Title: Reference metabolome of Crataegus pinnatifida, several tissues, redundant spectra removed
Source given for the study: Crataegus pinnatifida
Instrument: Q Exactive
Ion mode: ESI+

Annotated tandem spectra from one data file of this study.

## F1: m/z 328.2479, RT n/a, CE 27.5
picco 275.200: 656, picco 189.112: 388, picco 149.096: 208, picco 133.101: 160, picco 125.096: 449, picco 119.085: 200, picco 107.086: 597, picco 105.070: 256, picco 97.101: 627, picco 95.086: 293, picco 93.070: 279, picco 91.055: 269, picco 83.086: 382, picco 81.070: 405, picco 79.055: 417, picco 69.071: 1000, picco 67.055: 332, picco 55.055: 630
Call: C18H34NO4+; most likely C18H30O4 as [M+NH4]+. No structure assigned.
Assigned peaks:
  275.200 C18H27O2+ loss of 2 H2O + NH3
  189.112 C9H17O4+ loss of C9H17N
  149.096 C10H13O+ loss of C8H21NO3
  133.101 C10H13+ loss of C8H21NO4
  125.096 C8H13O+
  119.085 C9H11+
  107.086 C8H11+
  105.070 C8H9+
  97.101 C7H13+
  95.086 C7H11+
  93.070 C7H9+
  91.055 C7H7+
  83.086 C6H11+
  81.070 C6H9+
  79.055 C6H7+
  69.071 C5H9+
  67.055 C5H7+
  55.055 C4H7+

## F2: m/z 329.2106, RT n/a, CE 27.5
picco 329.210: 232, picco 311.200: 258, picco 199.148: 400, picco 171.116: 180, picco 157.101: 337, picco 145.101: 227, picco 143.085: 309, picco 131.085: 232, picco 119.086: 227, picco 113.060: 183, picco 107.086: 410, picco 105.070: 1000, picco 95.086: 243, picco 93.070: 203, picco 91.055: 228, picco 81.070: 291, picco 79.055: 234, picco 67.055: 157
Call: Composition C21H29O3+; not identified further.
Assigned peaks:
  329.210 C21H29O3+ precursor
  199.148 C15H19+ loss of C6H10O3
  171.116 C13H15+ loss of C8H14O3
  157.101 C12H13+ loss of C9H16O3
  145.101 C11H13+ loss of C10H16O3
  143.085 C11H11+ loss of C10H18O3
  131.085 C10H11+ loss of C11H18O3
  119.086 C9H11+
  113.060 C6H9O2+
  107.086 C8H11+
  105.070 C8H9+
  95.086 C7H11+
  93.070 C7H9+
  91.055 C7H7+
  81.070 C6H9+
  79.055 C6H7+
  67.055 C5H7+

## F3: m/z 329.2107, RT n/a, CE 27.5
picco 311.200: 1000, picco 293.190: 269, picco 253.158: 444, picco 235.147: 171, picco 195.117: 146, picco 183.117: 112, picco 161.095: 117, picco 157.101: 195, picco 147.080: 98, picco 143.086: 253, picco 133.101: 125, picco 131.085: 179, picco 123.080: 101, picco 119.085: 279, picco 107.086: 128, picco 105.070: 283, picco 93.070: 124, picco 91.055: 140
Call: Composition C21H29O3+; not identified further.
Assigned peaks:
  311.200 C21H27O2+ loss of H2O
  293.190 C21H25O+ loss of 2 H2O
  253.158 C18H21O+ loss of C3H8O2
  195.117 C15H15+ loss of C6H14O3
  183.117 C14H15+ loss of C7H14O3
  161.095 C11H13O+ loss of C10H16O2
  157.101 C12H13+ loss of C9H16O3
  147.080 C10H11O+ loss of C11H18O2
  143.086 C11H11+ loss of C10H18O3
  133.101 C10H13+ loss of C11H16O3
  131.085 C10H11+ loss of C11H18O3
  123.080 C8H11O+
  119.085 C9H11+
  107.086 C8H11+
  105.070 C8H9+
  93.070 C7H9+
  91.055 C7H7+
